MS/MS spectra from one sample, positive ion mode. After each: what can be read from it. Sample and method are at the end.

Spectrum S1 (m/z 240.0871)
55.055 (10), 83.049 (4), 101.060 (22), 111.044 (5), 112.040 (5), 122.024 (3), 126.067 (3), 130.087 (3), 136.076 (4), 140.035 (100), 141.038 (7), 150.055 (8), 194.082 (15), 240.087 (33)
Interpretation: Ion C11H14NO5+, likely [M+H]+ of C11H13NO5; structure open. (p = 0.96). Observed at 0.4 min.
Peaks:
- m/z 240.087 C11H14NO5+ precursor
- m/z 194.082 C10H12NO3+ (CH2O2 lost)
- m/z 150.055 C8H8NO2+ (C3H6O3 lost)
- m/z 140.035 C6H6NO3+
- m/z 136.076 C8H10NO+
- m/z 112.040 C5H6NO2+
- m/z 111.044 C6H7O2+
- m/z 101.060 C5H9O2+
- m/z 83.049 C5H7O+
- m/z 55.055 C4H7+

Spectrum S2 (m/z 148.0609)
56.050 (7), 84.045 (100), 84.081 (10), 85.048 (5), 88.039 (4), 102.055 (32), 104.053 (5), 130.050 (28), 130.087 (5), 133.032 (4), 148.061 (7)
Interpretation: Level 2: glutamic acid | C5H9NO4 | [M+H]+ | NC(CCC(=O)O)C(=O)O. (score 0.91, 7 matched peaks). Observed at 0.4 min.
Peaks:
- m/z 148.061 C5H10NO4+ precursor
- m/z 130.050 C5H8NO3+ (H2O lost)
- m/z 102.055 C4H8NO2+ (CH2O2 lost)
- m/z 84.045 C4H6NO+ (CH2O2 + H2O lost)
- m/z 56.050 C3H6N+ (C2H4O4 lost)

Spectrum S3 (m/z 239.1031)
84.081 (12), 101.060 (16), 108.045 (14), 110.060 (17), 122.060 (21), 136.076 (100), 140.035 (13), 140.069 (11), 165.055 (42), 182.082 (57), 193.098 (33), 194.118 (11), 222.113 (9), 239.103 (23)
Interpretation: Formula C11H14N2O4, ion [M+H]+. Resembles Gly-Tyr (NCC(=O)NC(Cc1ccc(O)cc1)C(=O)O) but not peak for peak; possibly an isomer. Observed at 0.5 min.
Peaks:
- m/z 239.103 C11H15N2O4+ precursor
- m/z 193.098 C10H13N2O2+ (CH2O2 lost)
- m/z 182.082 C9H12NO3+ (C2H3NO lost)
- m/z 165.055 C9H9O3+ (C2H6N2O lost)
- m/z 140.035 C6H6NO3+ (C5H9NO lost)
- m/z 136.076 C8H10NO+
- m/z 84.081 C5H10N+

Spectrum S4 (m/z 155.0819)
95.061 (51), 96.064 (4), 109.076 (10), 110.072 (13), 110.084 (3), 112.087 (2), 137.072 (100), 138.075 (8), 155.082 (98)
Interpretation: Ion formula C7H11N2O2+; adduct and structure open. (p = 1.00). Observed at 0.3 min.
Peaks:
- m/z 155.082 C7H11N2O2+ precursor
- m/z 137.072 C7H9N2O+ (H2O lost)
- m/z 109.076 C6H9N2+ (CH2O2 lost)
- m/z 95.061 C5H7N2+ (C2H4O2 lost)

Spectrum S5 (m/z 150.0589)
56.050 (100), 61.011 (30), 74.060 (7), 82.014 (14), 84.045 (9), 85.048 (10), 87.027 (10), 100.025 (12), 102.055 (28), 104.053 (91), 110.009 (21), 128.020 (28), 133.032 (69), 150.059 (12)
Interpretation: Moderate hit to Methionine, CSCCC(N)C(=O)O; C5H11NO2S as [M+H]+. The formula is firmer than the structure. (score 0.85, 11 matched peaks). Observed at 0.3 min.
Peaks:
- m/z 150.059 C5H12NO2S+ precursor
- m/z 133.032 C5H9O2S+ (NH3 lost)
- m/z 104.053 C4H10NS+ (CH2O2 lost)
- m/z 102.055 C4H8NO2+ (CH4S lost)
- m/z 87.027 C4H7S+ (CH5NO2 lost)
- m/z 84.045 C4H6NO+ (CH6OS lost)
- m/z 74.060 C3H8NO+ (C2H4OS lost)
- m/z 61.011 C2H5S+ (C3H7NO2 lost)
- m/z 56.050 C3H6N+ (C2H6O2S lost)

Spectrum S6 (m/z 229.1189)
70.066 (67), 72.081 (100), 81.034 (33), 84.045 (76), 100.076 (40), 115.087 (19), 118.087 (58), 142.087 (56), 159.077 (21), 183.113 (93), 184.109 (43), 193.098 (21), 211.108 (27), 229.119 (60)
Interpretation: Ion formula C10H17N2O4+; adduct and structure open. (p = 1.00). Observed at 0.4 min.
Peaks:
- m/z 229.119 C10H17N2O4+ precursor
- m/z 211.108 C10H15N2O3+ (H2O lost)
- m/z 193.098 C10H13N2O2+ (2 H2O lost)
- m/z 183.113 C9H15N2O2+ (CH2O2 lost)
- m/z 159.077 C6H11N2O3+ (C4H6O lost)
- m/z 142.087 C7H12NO2+ (C3H5NO2 lost)
- m/z 118.087 C5H12NO2+
- m/z 115.087 C5H11N2O+
- m/z 100.076 C5H10NO+
- m/z 84.045 C4H6NO+
- m/z 81.034 C5H5O+
- m/z 72.081 C4H10N+
- m/z 70.066 C4H8N+

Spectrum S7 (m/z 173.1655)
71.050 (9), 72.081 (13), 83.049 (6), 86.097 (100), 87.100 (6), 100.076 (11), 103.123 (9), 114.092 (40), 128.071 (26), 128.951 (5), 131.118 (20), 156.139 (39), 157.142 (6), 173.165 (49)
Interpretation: Ion C9H21N2O+, likely [M+H]+ of C9H20N2O; structure open. (p = 0.98). Observed at 0.5 min.
Peaks:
- m/z 173.165 C9H21N2O+ precursor
- m/z 156.139 C9H18NO+ (NH3 lost)
- m/z 131.118 C6H15N2O+ (C3H6 lost)
- m/z 114.092 C6H12NO+ (C3H9N lost)
- m/z 103.123 C5H15N2+ (C4H6O lost)
- m/z 100.076 C5H10NO+ (C4H11N lost)
- m/z 86.097 C5H12N+ (C4H9NO lost)
- m/z 83.049 C5H7O+ (C4H14N2 lost)
- m/z 72.081 C4H10N+
- m/z 71.050 C4H7O+

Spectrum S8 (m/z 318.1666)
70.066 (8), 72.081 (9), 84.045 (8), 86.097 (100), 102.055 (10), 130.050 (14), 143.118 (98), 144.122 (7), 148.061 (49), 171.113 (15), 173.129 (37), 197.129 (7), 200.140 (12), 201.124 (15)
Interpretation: Ion C13H24N3O6+, likely [M+H]+ of C13H23N3O6; structure open. (p = 0.98). Observed at 0.6 min.
Peaks:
- m/z 201.124 C9H17N2O3+
- m/z 200.140 C9H18N3O2+
- m/z 197.129 C10H17N2O2+
- m/z 173.129 C8H17N2O2+
- m/z 171.113 C8H15N2O2+
- m/z 148.061 C5H10NO4+
- m/z 143.118 C7H15N2O+
- m/z 130.050 C5H8NO3+
- m/z 102.055 C4H8NO2+
- m/z 86.097 C5H12N+
- m/z 84.045 C4H6NO+
- m/z 72.081 C4H10N+
- m/z 70.066 C4H8N+

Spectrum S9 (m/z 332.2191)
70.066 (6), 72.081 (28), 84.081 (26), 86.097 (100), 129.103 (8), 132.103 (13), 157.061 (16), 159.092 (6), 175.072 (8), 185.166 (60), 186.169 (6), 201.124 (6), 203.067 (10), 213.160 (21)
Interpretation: Ion C15H30N3O5+, likely [M+H]+ of C15H29N3O5; structure open. (p = 0.94). Observed at 0.8 min.
Structure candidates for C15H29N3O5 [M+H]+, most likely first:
- Leu-Val-Thr, CC(C)CC(N)C(=O)NC(C(=O)NC(C(=O)O)C(C)O)C(C)C (8%)
- Ile-Val-Thr, CCC(C)C(N)C(=O)NC(C(=O)NC(C(=O)O)C(C)O)C(C)C (3%)
- none of these (89%)
Peaks:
- m/z 213.160 C11H21N2O2+
- m/z 203.067 C7H11N2O5+
- m/z 201.124 C9H17N2O3+
- m/z 185.166 C10H21N2O+
- m/z 175.072 C6H11N2O4+
- m/z 159.092 C10H11N2+
- m/z 157.061 C6H9N2O3+
- m/z 132.103 C6H14NO2+
- m/z 129.103 C6H13N2O+
- m/z 86.097 C5H12N+
- m/z 84.081 C5H10N+
- m/z 72.081 C4H10N+
- m/z 70.066 C4H8N+

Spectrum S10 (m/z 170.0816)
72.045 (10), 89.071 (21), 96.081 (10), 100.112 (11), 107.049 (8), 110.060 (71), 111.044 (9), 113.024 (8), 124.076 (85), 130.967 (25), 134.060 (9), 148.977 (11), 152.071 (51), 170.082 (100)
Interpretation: Ion formula C8H12NO3+; adduct and structure open. Possibly formed in the source. (p = 0.99). Observed at 0.8 min.
Peaks:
- m/z 170.082 C8H12NO3+ precursor
- m/z 152.071 C8H10NO2+ (H2O lost)
- m/z 134.060 C8H8NO+ (2 H2O lost)
- m/z 124.076 C7H10NO+ (CH2O2 lost)
- m/z 113.024 C5H5O3+ (C3H7N lost)
- m/z 111.044 C6H7O2+ (C2H5NO lost)
- m/z 110.060 C6H8NO+ (C2H4O2 lost)
- m/z 107.049 C7H7O+ (CH5NO2 lost)
- m/z 96.081 C6H10N+ (C2H2O3 lost)
- m/z 72.045 C3H6NO+ (C5H6O2 lost)

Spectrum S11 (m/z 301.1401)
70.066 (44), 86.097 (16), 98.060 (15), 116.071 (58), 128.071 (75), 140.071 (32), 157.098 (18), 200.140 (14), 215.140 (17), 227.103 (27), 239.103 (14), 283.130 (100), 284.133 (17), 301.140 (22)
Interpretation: Ion C13H21N2O6+, likely [M+H]+ of C13H20N2O6; structure open. (p = 0.81). Observed at 0.5 min.
Peaks:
- m/z 301.140 C13H21N2O6+ precursor
- m/z 283.130 C13H19N2O5+ (H2O lost)
- m/z 239.103 C11H15N2O4+ (C2H6O2 lost)
- m/z 227.103 C10H15N2O4+ (C3H6O2 lost)
- m/z 215.140 C10H19N2O3+ (C3H2O3 lost)
- m/z 157.098 C7H13N2O2+
- m/z 140.071 C7H10NO2+
- m/z 128.071 C6H10NO2+
- m/z 116.071 C5H10NO2+
- m/z 98.060 C5H8NO+
- m/z 86.097 C5H12N+
- m/z 70.066 C4H8N+

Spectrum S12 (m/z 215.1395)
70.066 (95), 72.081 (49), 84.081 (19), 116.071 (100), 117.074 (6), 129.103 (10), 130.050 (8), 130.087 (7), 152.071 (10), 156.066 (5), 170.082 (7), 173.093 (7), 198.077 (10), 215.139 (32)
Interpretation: C10H18N2O3, [M+H]+: Valylproline or an isomer (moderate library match). CC(C)C(N)C(=O)N1CCCC1C(=O)O Ambiguous: H-Pro-Val-OH (CC(C)C(NC(=O)C1CCCN1)C(=O)O) fits too. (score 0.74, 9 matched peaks). Observed at 0.4 min.
Peaks:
- m/z 215.139 C10H19N2O3+ precursor
- m/z 170.082 C8H12NO3+ (C2H7N lost)
- m/z 152.071 C8H10NO2+ (C2H9NO lost)
- m/z 130.087 C6H12NO2+ (C4H7NO lost)
- m/z 129.103 C6H13N2O+ (C4H6O2 lost)
- m/z 116.071 C5H10NO2+ (C5H9NO lost)
- m/z 84.081 C5H10N+
- m/z 72.081 C4H10N+
- m/z 70.066 C4H8N+

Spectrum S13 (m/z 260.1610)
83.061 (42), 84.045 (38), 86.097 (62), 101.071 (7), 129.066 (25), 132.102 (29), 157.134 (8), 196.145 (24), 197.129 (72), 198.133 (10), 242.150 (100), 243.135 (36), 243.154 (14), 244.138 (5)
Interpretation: Ion C11H22N3O4+, likely [M+H]+ of C11H21N3O4; structure open. (p = 1.00). Observed at 0.5 min.
Structure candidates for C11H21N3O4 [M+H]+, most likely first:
- Gln-Ile, CCC(C)C(NC(=O)C(N)CCC(N)=O)C(=O)O (10%)
- Gln-Leu, CC(C)CC(NC(=O)C(N)CCC(N)=O)C(=O)O (6%)
- none of these (84%)
Peaks:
- m/z 243.135 C11H19N2O4+ (NH3 lost)
- m/z 242.150 C11H20N3O3+ (H2O lost)
- m/z 197.129 C10H17N2O2+ (CH5NO2 lost)
- m/z 196.145 C10H18N3O+ (CH2O2 + H2O lost)
- m/z 157.134 C8H17N2O+
- m/z 132.102 C6H14NO2+
- m/z 129.066 C5H9N2O2+
- m/z 101.071 C4H9N2O+
- m/z 86.097 C5H12N+
- m/z 84.045 C4H6NO+
- m/z 83.061 C4H7N2+

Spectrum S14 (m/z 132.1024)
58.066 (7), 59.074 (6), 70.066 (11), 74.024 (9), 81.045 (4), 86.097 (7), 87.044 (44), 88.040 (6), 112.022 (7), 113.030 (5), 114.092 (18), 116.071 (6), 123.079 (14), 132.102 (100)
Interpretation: Ion formula C6H14NO2+; adduct and structure open. (p = 0.99). Observed at 0.3 min.
Peaks:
- m/z 132.102 C6H14NO2+ precursor
- m/z 116.071 C5H10NO2+ (CH4 lost)
- m/z 114.092 C6H12NO+ (H2O lost)
- m/z 88.040 C3H6NO2+ (C3H8 lost)
- m/z 87.044 C4H7O2+ (C2H7N lost)
- m/z 86.097 C5H12N+ (CH2O2 lost)
- m/z 74.024 C2H4NO2+ (C4H10 lost)
- m/z 70.066 C4H8N+ (C2H6O2 lost)
- m/z 58.066 C3H8N+ (C3H6O2 lost)

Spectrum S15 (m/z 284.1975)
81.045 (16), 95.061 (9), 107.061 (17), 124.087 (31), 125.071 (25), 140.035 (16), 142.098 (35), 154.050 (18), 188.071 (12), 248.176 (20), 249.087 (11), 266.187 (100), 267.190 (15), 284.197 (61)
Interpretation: Ion C14H26N3O3+, likely [M+H]+ of C14H25N3O3; structure open. (p = 0.87). Observed at 0.8 min.
Structure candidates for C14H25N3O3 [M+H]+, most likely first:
- CCCCCC(O)CC(=O)NC(CO)Cc1cnc[nH]1 (in silico) (6%)
- O=C(CCCCCCCO)NC(CO)Cc1cnc[nH]1 (in silico) (3%)
- CCC(O)CCCCC(=O)NC(CO)Cc1cnc[nH]1 (in silico) (3%)
- none of these (88%)
Peaks:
- m/z 284.197 C14H26N3O3+ precursor
- m/z 266.187 C14H24N3O2+ (H2O lost)
- m/z 248.176 C14H22N3O+ (2 H2O lost)
- m/z 154.050 C7H8NO3+
- m/z 142.098 C6H12N3O+
- m/z 140.035 C6H6NO3+
- m/z 125.071 C6H9N2O+
- m/z 124.087 C6H10N3+
- m/z 107.061 C6H7N2+
- m/z 95.061 C5H7N2+
- m/z 81.045 C4H5N2+

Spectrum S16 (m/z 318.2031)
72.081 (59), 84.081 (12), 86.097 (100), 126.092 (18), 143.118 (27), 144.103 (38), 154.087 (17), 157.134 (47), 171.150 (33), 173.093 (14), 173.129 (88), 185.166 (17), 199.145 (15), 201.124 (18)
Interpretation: Ion C14H28N3O5+, likely [M+H]+ of C14H27N3O5; structure open. (p = 0.97). Observed at 0.5 min.
Peaks:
- m/z 201.124 C9H17N2O3+
- m/z 199.145 C10H19N2O2+
- m/z 185.166 C10H21N2O+
- m/z 173.129 C8H17N2O2+
- m/z 173.093 C7H13N2O3+
- m/z 171.150 C9H19N2O+
- m/z 157.134 C8H17N2O+
- m/z 154.087 C8H12NO2+
- m/z 144.103 C7H14NO2+
- m/z 143.118 C7H15N2O+
- m/z 126.092 C7H12NO+
- m/z 86.097 C5H12N+
- m/z 84.081 C5H10N+
- m/z 72.081 C4H10N+

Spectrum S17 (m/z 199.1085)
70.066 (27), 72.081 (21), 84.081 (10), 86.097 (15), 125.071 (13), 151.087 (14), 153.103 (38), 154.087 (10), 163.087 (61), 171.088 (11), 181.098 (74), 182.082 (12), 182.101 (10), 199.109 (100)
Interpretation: Ion C9H15N2O3+, likely [M+H]+ of C9H14N2O3; structure open. (p = 0.90). Observed at 0.4 min.
Structure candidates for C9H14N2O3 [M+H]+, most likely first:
- 2-Methyl-3-(2',3',4'-trihydroxybutyl)pyrazine, Cc1nccnc1CC(O)C(O)CO (8%)
- 4-(6-methylpyrazin-2-yl)butane-1,2,3-triol, Cc1cncc(CC(O)C(O)CO)n1 (4%)
- none of these (88%)
Peaks:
- m/z 199.109 C9H15N2O3+ precursor
- m/z 182.082 C9H12NO3+ (NH3 lost)
- m/z 181.098 C9H13N2O2+ (H2O lost)
- m/z 163.087 C9H11N2O+ (2 H2O lost)
- m/z 154.087 C8H12NO2+ (CH3NO lost)
- m/z 153.103 C8H13N2O+ (CH2O2 lost)
- m/z 151.087 C8H11N2O+ (CH4O2 lost)
- m/z 125.071 C6H9N2O+ (C3H6O2 lost)
- m/z 86.097 C5H12N+
- m/z 84.081 C5H10N+
- m/z 72.081 C4H10N+
- m/z 70.066 C4H8N+

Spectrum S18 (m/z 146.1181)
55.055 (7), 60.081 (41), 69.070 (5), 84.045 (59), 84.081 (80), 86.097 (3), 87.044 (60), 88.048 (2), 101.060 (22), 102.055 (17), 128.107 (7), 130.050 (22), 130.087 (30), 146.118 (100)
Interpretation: Ion formula C7H16NO2+; adduct and structure open. (p = 1.00). Observed at 0.3 min.
Peaks:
- m/z 146.118 C7H16NO2+ precursor
- m/z 130.087 C6H12NO2+ (CH4 lost)
- m/z 128.107 C7H14NO+ (H2O lost)
- m/z 102.055 C4H8NO2+ (C3H8 lost)
- m/z 101.060 C5H9O2+ (C2H7N lost)
- m/z 87.044 C4H7O2+ (C3H9N lost)
- m/z 84.081 C5H10N+ (C2H6O2 lost)
- m/z 84.045 C4H6NO+ (C3H10O lost)
- m/z 69.070 C5H9+ (C2H7NO2 lost)
- m/z 60.081 C3H10N+ (C4H6O2 lost)
- m/z 55.055 C4H7+ (C3H9NO2 lost)

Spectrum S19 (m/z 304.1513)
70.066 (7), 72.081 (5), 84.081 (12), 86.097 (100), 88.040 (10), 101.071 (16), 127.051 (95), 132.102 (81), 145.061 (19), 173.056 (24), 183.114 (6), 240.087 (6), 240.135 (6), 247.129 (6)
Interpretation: Ion C12H22N3O6+, likely [M+H]+ of C12H21N3O6; structure open. (p = 0.96). Observed at 0.7 min.
Structure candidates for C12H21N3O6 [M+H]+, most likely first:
- Gly-Asp-Leu, CC(C)CC(NC(=O)C(CC(=O)O)NC(=O)CN)C(=O)O (11%)
- Gly-Asp-Ile, CCC(C)C(NC(=O)C(CC(=O)O)NC(=O)CN)C(=O)O (11%)
- none of these (78%)
Peaks:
- m/z 247.129 C10H19N2O5+ (C2H3NO lost)
- m/z 240.135 C11H18N3O3+ (CH2O2 + H2O lost)
- m/z 240.087 C11H14NO5+ (CH8N2O lost)
- m/z 183.114 C9H15N2O2+
- m/z 173.056 C6H9N2O4+
- m/z 145.061 C5H9N2O3+
- m/z 132.102 C6H14NO2+
- m/z 127.051 C5H7N2O2+
- m/z 101.071 C4H9N2O+
- m/z 88.040 C3H6NO2+
- m/z 86.097 C5H12N+
- m/z 84.081 C5H10N+
- m/z 72.081 C4H10N+
- m/z 70.066 C4H8N+

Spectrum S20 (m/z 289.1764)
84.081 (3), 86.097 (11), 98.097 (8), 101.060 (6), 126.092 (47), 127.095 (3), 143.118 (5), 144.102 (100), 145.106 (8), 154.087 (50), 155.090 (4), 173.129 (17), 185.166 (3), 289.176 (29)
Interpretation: Ion C13H25N2O5+, likely [M+H]+ of C13H24N2O5; structure open. (p = 0.96). Observed at 0.6 min.
Peaks:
- m/z 289.176 C13H25N2O5+ precursor
- m/z 173.129 C8H17N2O2+
- m/z 154.087 C8H12NO2+
- m/z 144.102 C7H14NO2+
- m/z 143.118 C7H15N2O+
- m/z 126.092 C7H12NO+
- m/z 101.060 C5H9O2+
- m/z 98.097 C6H12N+
- m/z 86.097 C5H12N+

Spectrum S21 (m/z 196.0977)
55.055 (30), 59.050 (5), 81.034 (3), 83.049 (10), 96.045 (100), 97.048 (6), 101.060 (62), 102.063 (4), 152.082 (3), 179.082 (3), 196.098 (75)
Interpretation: Ion formula C10H14NO3+; adduct and structure open. (p = 0.99). Observed at 0.4 min.
Structure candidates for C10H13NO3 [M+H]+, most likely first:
- 5-(4-oxo-1-pyridinyl)pentanoic acid, O=C(O)CCCCn1ccc(=O)cc1 (14%)
- O=C([O-])CCCC[n+]1cccc(O)c1 (in silico) (3%)
- none of these (83%)
Peaks:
- m/z 196.098 C10H14NO3+ precursor
- m/z 101.060 C5H9O2+ (C5H5NO lost)
- m/z 96.045 C5H6NO+
- m/z 83.049 C5H7O+
- m/z 59.050 C3H7O+
- m/z 55.055 C4H7+

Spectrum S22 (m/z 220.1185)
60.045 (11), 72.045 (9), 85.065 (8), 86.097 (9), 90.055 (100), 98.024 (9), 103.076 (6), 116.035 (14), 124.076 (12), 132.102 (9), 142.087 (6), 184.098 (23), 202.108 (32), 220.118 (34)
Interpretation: [M+H]+, C9H17NO5, C(O)C(C)(C)C(O)C(=O)NCCC(=O)O, pantothenic acid [level 2] Regioisomers cannot be ruled out by MS2. Observed at 0.6 min.
Peaks:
- m/z 220.118 C9H18NO5+ precursor
- m/z 202.108 C9H16NO4+ (H2O lost)
- m/z 184.098 C9H14NO3+ (2 H2O lost)
- m/z 142.087 C7H12NO2+ (C2H6O3 lost)
- m/z 124.076 C7H10NO+ (C2H8O4 lost)
- m/z 116.035 C4H6NO3+ (*C(=O)NCCC(=O)O)
- m/z 103.076 C5H11O2+ (*C(O)C(C)(C)CO)
- m/z 98.024 C4H4NO2+
- m/z 90.055 C3H8NO2+
- m/z 86.097 C5H12N+
- m/z 85.065 C5H9O+
- m/z 72.045 C3H6NO+

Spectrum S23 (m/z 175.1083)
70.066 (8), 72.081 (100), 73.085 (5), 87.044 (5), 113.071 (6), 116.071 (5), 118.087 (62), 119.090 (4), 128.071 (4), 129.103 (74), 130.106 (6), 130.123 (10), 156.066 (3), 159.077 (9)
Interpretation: [M+H]+ of Gly-Val (C7H14N2O3); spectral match. CC(C)C(NC(=O)CN)C(=O)O. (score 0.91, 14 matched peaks). Observed at 0.4 min.
Peaks:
- m/z 159.077 C6H11N2O3+ (CH4 lost)
- m/z 129.103 C6H13N2O+ (CH2O2 lost)
- m/z 128.071 C6H10NO2+ (CH5NO lost)
- m/z 118.087 C5H12NO2+ (*NC(C(=O)O)C(C)C)
- m/z 116.071 C5H10NO2+ (*NC(C(=O)O)C(C)C)
- m/z 113.071 C5H9N2O+ (C2H6O2 lost)
- m/z 87.044 C4H7O2+ (C3H8N2O lost)
- m/z 72.081 C4H10N+ valine immonium
- m/z 70.066 C4H8N+

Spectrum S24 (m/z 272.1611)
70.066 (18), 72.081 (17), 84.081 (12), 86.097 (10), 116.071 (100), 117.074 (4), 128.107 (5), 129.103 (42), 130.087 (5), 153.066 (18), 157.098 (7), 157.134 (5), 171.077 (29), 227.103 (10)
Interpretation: Ion C12H22N3O4+, likely [M+H]+ of C12H21N3O4; structure open. (p = 0.99). Observed at 0.7 min.
Structure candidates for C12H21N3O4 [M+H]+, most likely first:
- Gly-Val-Pro, CC(C)C(NC(=O)CN)C(=O)N1CCCC1C(=O)O (13%)
- CCC(C)C(NC(N)=O)C(=O)N1CCCC1C(=O)O (in silico) (4%)
- none of these (83%)
Peaks:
- m/z 227.103 C10H15N2O4+ (C2H7N lost)
- m/z 171.077 C7H11N2O3+
- m/z 157.134 C8H17N2O+
- m/z 157.098 C7H13N2O2+
- m/z 153.066 C7H9N2O2+
- m/z 130.087 C6H12NO2+
- m/z 129.103 C6H13N2O+
- m/z 128.107 C7H14NO+
- m/z 116.071 C5H10NO2+
- m/z 86.097 C5H12N+
- m/z 84.081 C5H10N+
- m/z 72.081 C4H10N+
- m/z 70.066 C4H8N+

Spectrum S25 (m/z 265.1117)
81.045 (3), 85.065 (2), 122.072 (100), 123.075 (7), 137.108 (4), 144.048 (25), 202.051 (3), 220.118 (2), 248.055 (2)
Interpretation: Ion formula C12H17N4OS+; adduct and structure open. Class: Diazines. (p = 1.00). Observed at 0.7 min.
Peaks:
- m/z 144.048 C6H10NOS+
- m/z 137.108 C8H13N2+
- m/z 122.072 C6H8N3+

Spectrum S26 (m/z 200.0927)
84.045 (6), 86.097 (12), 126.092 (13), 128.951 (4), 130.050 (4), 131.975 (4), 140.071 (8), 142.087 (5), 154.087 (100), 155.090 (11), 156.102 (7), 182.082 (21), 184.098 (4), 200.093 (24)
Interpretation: Tentative composition C9H14NO4+. (p = 0.89). Observed at 0.6 min.
Peaks:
- m/z 200.093 C9H14NO4+ precursor
- m/z 182.082 C9H12NO3+ (H2O lost)
- m/z 156.102 C8H14NO2+ (CO2 lost)
- m/z 154.087 C8H12NO2+ (CH2O2 lost)
- m/z 142.087 C7H12NO2+ (C2H2O2 lost)
- m/z 140.071 C7H10NO2+ (C2H4O2 lost)
- m/z 126.092 C7H12NO+ (C2H2O3 lost)
- m/z 86.097 C5H12N+
- m/z 84.045 C4H6NO+

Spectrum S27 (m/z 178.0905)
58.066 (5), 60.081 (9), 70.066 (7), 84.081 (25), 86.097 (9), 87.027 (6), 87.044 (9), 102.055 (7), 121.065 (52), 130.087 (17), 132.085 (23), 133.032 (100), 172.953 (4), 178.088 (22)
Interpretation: Ion C7H16NO2S+, likely [M+H]+ of C7H15NO2S; structure open. (p = 0.92). Observed at 0.4 min.
Peaks:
- m/z 178.088 C7H16NO2S+ precursor
- m/z 133.032 C5H9O2S+ (C2H7N lost)
- m/z 132.085 C6H14NS+ (CH2O2 lost)
- m/z 130.087 C6H12NO2+ (CH4S lost)
- m/z 102.055 C4H8NO2+ (C3H8S lost)
- m/z 87.044 C4H7O2+ (C3H9NS lost)
- m/z 87.027 C4H7S+ (C3H9NO2 lost)
- m/z 86.097 C5H12N+ (C2H4O2S lost)
- m/z 84.081 C5H10N+ (C2H6O2S lost)
- m/z 70.066 C4H8N+
- m/z 60.081 C3H10N+
- m/z 58.066 C3H8N+

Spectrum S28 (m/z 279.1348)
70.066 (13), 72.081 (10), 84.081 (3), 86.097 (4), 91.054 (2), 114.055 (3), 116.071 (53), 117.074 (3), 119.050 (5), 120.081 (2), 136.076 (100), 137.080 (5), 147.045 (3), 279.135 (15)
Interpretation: C14H18N2O4, seen as [M+H]+. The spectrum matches tyrosyl-proline, NC(Cc1ccc(O)cc1)C(=O)N1CCCC1C(=O)O (MSI level 2). Observed at 0.7 min.
Peaks:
- m/z 279.135 C14H19N2O4+ precursor
- m/z 147.045 C9H7O2+
- m/z 136.076 C8H10NO+ tyrosine immonium
- m/z 120.081 C8H10N+ phenylalanine immonium
- m/z 119.050 C8H7O+
- m/z 116.071 C5H10NO2+ (*N1CCCC1C(=O)O)
- m/z 114.055 C5H8NO2+ (*N1CCCC1C(=O)O)
- m/z 91.054 C7H7+ benzyl/tropylium
- m/z 86.097 C5H12N+
- m/z 84.081 C5H10N+
- m/z 72.081 C4H10N+
- m/z 70.066 C4H8N+ pyrrolinium (proline/pyrrolidine immonium)

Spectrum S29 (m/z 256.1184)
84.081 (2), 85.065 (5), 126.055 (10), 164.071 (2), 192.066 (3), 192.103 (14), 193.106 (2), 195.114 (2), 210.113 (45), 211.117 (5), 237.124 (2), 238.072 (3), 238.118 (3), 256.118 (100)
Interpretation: Ion C12H18NO5+, likely [M+H]+ of C12H17NO5; structure open. Class: Carboxylic acids and derivatives. (p = 0.91). Observed at 0.5 min.
Peaks:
- m/z 256.118 C12H18NO5+ precursor
- m/z 210.113 C11H16NO3+ (CH2O2 lost)
- m/z 192.103 C11H14NO2+ (CH2O2 + H2O lost)
- m/z 192.066 C10H10NO3+ (C2H8O2 lost)
- m/z 126.055 C6H8NO2+
- m/z 85.065 C5H9O+
- m/z 84.081 C5H10N+

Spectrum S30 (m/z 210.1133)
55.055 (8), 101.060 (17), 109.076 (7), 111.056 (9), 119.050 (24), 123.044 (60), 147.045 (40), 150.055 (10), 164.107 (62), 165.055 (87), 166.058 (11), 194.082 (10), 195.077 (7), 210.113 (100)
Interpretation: Ion C11H16NO3+, likely [M+H]+ of C11H15NO3; structure open. (p = 0.98). Observed at 0.4 min.
Structure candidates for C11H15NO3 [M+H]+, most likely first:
- CN(C)C(Cc1ccc(O)cc1)C(=O)O (24%)
- none of these (76%)
Peaks:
- m/z 210.113 C11H16NO3+ precursor
- m/z 194.082 C10H12NO3+ (CH4 lost)
- m/z 165.055 C9H9O3+ (C2H7N lost)
- m/z 164.107 C10H14NO+ (CH2O2 lost)
- m/z 150.055 C8H8NO2+ (C3H8O lost)
- m/z 147.045 C9H7O2+ (C2H9NO lost)
- m/z 123.044 C7H7O2+ (C4H9NO lost)
- m/z 119.050 C8H7O+ (C3H9NO2 lost)
- m/z 101.060 C5H9O2+
- m/z 55.055 C4H7+

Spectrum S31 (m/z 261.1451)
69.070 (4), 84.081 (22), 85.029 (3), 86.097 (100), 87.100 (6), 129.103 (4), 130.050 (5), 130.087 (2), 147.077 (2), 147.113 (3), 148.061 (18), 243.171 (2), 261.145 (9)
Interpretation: [M+H]+ of Leu-Glu (C11H20N2O5); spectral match. CC(C)CC(N)C(=O)NC(CCC(=O)O)C(=O)O Isomers are not excluded. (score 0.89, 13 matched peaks). Observed at 0.4 min.
Peaks:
- m/z 261.145 C11H21N2O5+ precursor
- m/z 148.061 C5H10NO4+
- m/z 147.113 C6H15N2O2+
- m/z 147.077 C5H11N2O3+
- m/z 130.087 C6H12NO2+
- m/z 130.050 C5H8NO3+
- m/z 129.103 C6H13N2O+
- m/z 86.097 C5H12N+
- m/z 85.029 C4H5O2+
- m/z 84.081 C5H10N+
- m/z 69.070 C5H9+

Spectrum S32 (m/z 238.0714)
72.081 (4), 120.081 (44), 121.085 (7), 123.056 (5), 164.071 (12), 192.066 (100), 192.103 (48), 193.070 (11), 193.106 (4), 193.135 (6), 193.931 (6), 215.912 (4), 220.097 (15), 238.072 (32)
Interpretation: Ion C11H12NO5+, likely [M+H]+ of C11H11NO5; structure open. (p = 0.91). Observed at 0.7 min.
Peaks:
- m/z 238.072 C11H12NO5+ precursor
- m/z 192.066 C10H10NO3+ (CH2O2 lost)
- m/z 164.071 C9H10NO2+ (C2H2O3 lost)
- m/z 120.081 C8H10N+

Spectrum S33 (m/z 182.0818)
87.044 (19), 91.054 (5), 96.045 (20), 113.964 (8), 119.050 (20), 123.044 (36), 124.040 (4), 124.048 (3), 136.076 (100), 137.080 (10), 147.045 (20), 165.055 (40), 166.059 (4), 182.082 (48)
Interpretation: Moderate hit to Tyrosine, NC(Cc1ccc(O)cc1)C(=O)O; C9H11NO3 as [M+H]+. The formula is firmer than the structure. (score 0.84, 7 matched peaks). Observed at 0.3 min.
Peaks:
- m/z 182.082 C9H12NO3+ precursor
- m/z 165.055 C9H9O3+ (NH3 lost)
- m/z 147.045 C9H7O2+ (H2O + NH3 lost)
- m/z 136.076 C8H10NO+ (CH2O2 lost)
- m/z 123.044 C7H7O2+ (C2H5NO lost)
- m/z 119.050 C8H7O+ (CH5NO2 lost)
- m/z 91.054 C7H7+ (C2H5NO3 lost)

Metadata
Source: Homo sapiens
Instrument: Q Exactive
Study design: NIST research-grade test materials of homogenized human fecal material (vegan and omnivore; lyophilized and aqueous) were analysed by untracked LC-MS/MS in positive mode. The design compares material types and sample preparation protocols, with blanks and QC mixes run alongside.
Treatment: omnivore diet
Method: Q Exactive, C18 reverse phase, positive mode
Material: feces
Extract: methanol-water (1:1)
Material form: aqueous
Title: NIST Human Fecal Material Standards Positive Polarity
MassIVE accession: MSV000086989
